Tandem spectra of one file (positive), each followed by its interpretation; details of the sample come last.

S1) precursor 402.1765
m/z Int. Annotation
86.097 914
176.092 999 C7H14NO4+
261.113 485 C15H17O4+
275.092 473 C15H15O5+
289.107 678 C16H17O5+
307.118 759 C16H19O6+
321.134 453 C17H21O6+
335.113 767 C17H19O7+
353.124 643 C17H21O8+
367.139 878 C18H23O8+
ID: Ion formula C18H28NO9+; adduct and structure open. Eluted at 5.1 min.

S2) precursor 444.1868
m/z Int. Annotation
271.097 560
285.112 565 C17H17O4+
289.108 580
303.124 619 C17H19O5+
331.118 931 C18H19O6+
349.129 999 C18H21O7+
363.145 641 C19H23O7+
377.124 983 C19H21O8+
395.138 749
409.152 965
ID: Ion C20H30NO10+, likely [M+NH4]+ of C20H26O10; structure open. Eluted at 5.1 min.

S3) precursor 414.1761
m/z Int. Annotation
273.113 521 C16H17O4+
301.108 639 C17H17O5+
319.118 792 C17H19O6+
333.134 508 C18H21O6+
337.127 488
347.113 764 C18H19O7+
351.145 533 C18H23O7+
365.124 731 C18H21O8+
379.140 999 C19H23O8+
397.150 737 C19H25O9+
ID: Ion formula C19H28NO9+; adduct and structure open. Eluted at 5.1 min.

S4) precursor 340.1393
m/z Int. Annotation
192.102 441 C11H14NO2+
234.113 651 C13H16NO3+
248.091 372 C13H14NO4+
262.109 501 C14H16NO4+
280.119 625 C14H18NO5+
294.170 530
308.114 999 C15H18NO6+
308.150 422
322.130 384 C16H20NO6+
340.139 641 precursor
ID: Ion formula C16H22NO7+; adduct and structure open. Eluted at 5.2 min.

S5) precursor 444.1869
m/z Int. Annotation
243.102 536 C15H15O3+
271.097 541
317.103 610 C17H17O6+
331.118 834 C18H19O6+
349.129 999 C18H21O7+
359.113 609 C19H19O7+
363.145 533 C19H23O7+
377.124 802 C19H21O8+
395.136 674
409.151 847
ID: Ion C20H30NO10+, likely [M+NH4]+ of C20H26O10; structure open. Eluted at 5.2 min.

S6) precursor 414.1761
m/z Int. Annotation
273.112 636 C16H17O4+
301.107 519 C17H17O5+
319.118 757 C17H19O6+
337.129 436 C17H21O7+
347.113 523 C18H19O7+
351.145 444 C18H23O7+
361.127 451
365.123 641 C18H21O8+
379.139 999 C19H23O8+
397.149 580 C19H25O9+
ID: Ion formula C19H28NO9+; adduct and structure open. Eluted at 5.2 min.

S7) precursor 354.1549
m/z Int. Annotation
248.129 283 C14H18NO3+
262.109 431
276.124 515
294.135 509 C15H20NO5+
304.120 462
319.118 276 C17H19O6+
322.129 999 C16H20NO6+
336.146 501
337.129 368 C17H21O7+
354.156 867 precursor
ID: Ion C17H24NO7+, likely [M+H]+ of C17H23NO7; structure open. Eluted at 5.2 min.

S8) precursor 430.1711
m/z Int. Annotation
257.082 518
275.092 535
289.107 574 C16H17O5+
317.102 659 C17H17O6+
335.113 999 C17H19O7+
349.128 575 C18H21O7+
363.106 772
367.139 613 C18H23O8+
381.115 682
395.128 932
ID: Ion C19H28NO10+, likely [M+NH4]+ of C19H24O10; structure open. Eluted at 5.2 min.

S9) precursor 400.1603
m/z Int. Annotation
287.128 740 C17H19O4+
305.103 762 C16H17O6+
308.115 925
333.098 658 C17H17O7+
337.129 694 C17H21O7+
347.150 756
351.108 858 C17H19O8+
365.123 999 C18H21O8+
365.161 993
368.133 847
ID: Ion formula C18H26NO9+; adduct and structure open. Eluted at 5.3 min.

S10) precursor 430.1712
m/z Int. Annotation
275.092 546
289.107 637 C16H17O5+
317.102 816 C17H17O6+
317.139 534 C18H21O5+
335.113 999 C17H19O7+
349.129 519 C18H21O7+
363.107 746 C18H19O8+
367.139 508 C18H23O8+
381.116 795
395.130 785
ID: Ion C19H28NO10+, likely [M+NH4]+ of C19H24O10; structure open. Eluted at 5.4 min.

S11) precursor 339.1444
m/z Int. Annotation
173.096 427 C12H13O+
201.091 419 C13H13O2+
215.107 399 C14H15O2+
219.101 357 C13H15O3+
233.116 340
261.112 609 C15H17O4+
289.108 364 C16H17O5+
307.126 462
321.135 403
339.144 999 precursor
ID: Ion C17H23O7+, likely [M+H]+ of C17H22O7; structure open. Eluted at 5.4 min.

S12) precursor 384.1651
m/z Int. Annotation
278.103 601 C14H16NO5+
289.107 732 C16H17O5+
292.119 642 C15H18NO5+
320.114 559
321.134 691 C17H21O6+
349.128 999 C18H21O7+
349.166 588
352.140 985 C17H22NO7+
367.137 916
384.168 811 precursor
ID: Ion formula C18H26NO8+; adduct and structure open. Eluted at 5.4 min.

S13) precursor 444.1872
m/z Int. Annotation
289.107 652
303.123 715 C17H19O5+
317.102 571 C17H17O6+
331.118 995 C18H19O6+
335.113 474 C17H19O7+
349.129 999 C18H21O7+
359.113 573 C19H19O7+
377.124 882 C19H21O8+
395.136 747
409.149 961 C20H25O9+
ID: Ion C20H30NO10+, likely [M+NH4]+ of C20H26O10; structure open. Eluted at 5.4 min.

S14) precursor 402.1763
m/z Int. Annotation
229.086 458
247.096 577
261.113 472 C15H17O4+
275.092 593 C15H15O5+
289.107 697 C16H17O5+
307.118 937 C16H19O6+
321.134 517 C17H21O6+
335.113 823 C17H19O7+
353.123 733 C17H21O8+
367.139 999 C18H23O8+
ID: Ion C18H28NO9+, likely [M+NH4]+ of C18H24O9; structure open. Eluted at 5.4 min.

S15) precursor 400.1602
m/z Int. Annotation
287.128 767 C17H19O4+
305.103 965 C16H17O6+
308.114 858 C15H18NO6+
333.134 719
337.129 731 C17H21O7+
347.150 801
351.108 819 C17H19O8+
365.123 999 C18H21O8+
365.161 993
368.134 844 C17H22NO8+
ID: Ion formula C18H26NO9+; adduct and structure open. Eluted at 5.4 min.

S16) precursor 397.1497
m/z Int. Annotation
213.091 331 C14H13O2+
259.097 337 C15H15O4+
273.113 320 C16H17O4+
287.092 301 C16H15O5+
301.108 301 C17H17O5+
305.105 276
319.119 430 C17H19O6+
347.113 340 C18H19O7+
365.129 374
397.148 999 precursor
ID: Ion C19H25O9+, likely [M+H]+ of C19H24O9; structure open. Eluted at 5.4 min.

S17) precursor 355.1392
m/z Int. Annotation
189.092 514 C12H13O2+
203.107 454 C13H15O2+
217.086 800 C13H13O3+
231.102 720 C14H15O3+
245.080 477 C14H13O4+
259.097 516 C15H15O4+
277.108 813 C15H17O5+
305.103 515 C16H17O6+
323.119 472
355.138 999 precursor
ID: Ion C17H23O8+, likely [M+H]+ of C17H22O8; structure open. Eluted at 5.5 min.

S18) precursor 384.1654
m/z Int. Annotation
289.107 730 C16H17O5+
292.119 516 C15H18NO5+
306.135 566 C16H20NO5+
321.134 525 C17H21O6+
334.130 710
335.113 700 C17H19O7+
349.128 895 C18H21O7+
349.166 679
352.140 999 C17H22NO7+
367.139 902 C18H23O8+
ID: Ion formula C18H26NO8+; adduct and structure open. Eluted at 5.5 min.

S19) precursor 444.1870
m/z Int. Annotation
271.097 464
303.123 546 C17H19O5+
317.103 571 C17H17O6+
331.118 838 C18H19O6+
349.129 999 C18H21O7+
359.113 486 C19H19O7+
363.145 499 C19H23O7+
377.124 775 C19H21O8+
395.135 930 C19H23O9+
409.149 907 C20H25O9+
ID: Ion formula C20H30NO10+; adduct and structure open. Eluted at 5.5 min.

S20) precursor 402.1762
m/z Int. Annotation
247.097 668
261.113 571 C15H17O4+
275.092 603 C15H15O5+
289.107 820 C16H17O5+
307.118 999 C16H19O6+
325.129 575 C16H21O7+
335.113 975 C17H19O7+
353.123 886 C17H21O8+
367.139 935 C18H23O8+
385.149 517 C18H25O9+
ID: Ion formula C18H28NO9+; adduct and structure open. Eluted at 5.5 min.

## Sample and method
Source given for the study: environmental samples
Mass spectrometer: Q Exactive
Sample: material: dissolved organic matter from seawater (PPL extract); method: C18 reverse phase, Q Exactive, positive ESI; setting: Station M; extract: solid phase extraction (PPL), methanol
Title: Lab ETNP 2017 and 2018
Repository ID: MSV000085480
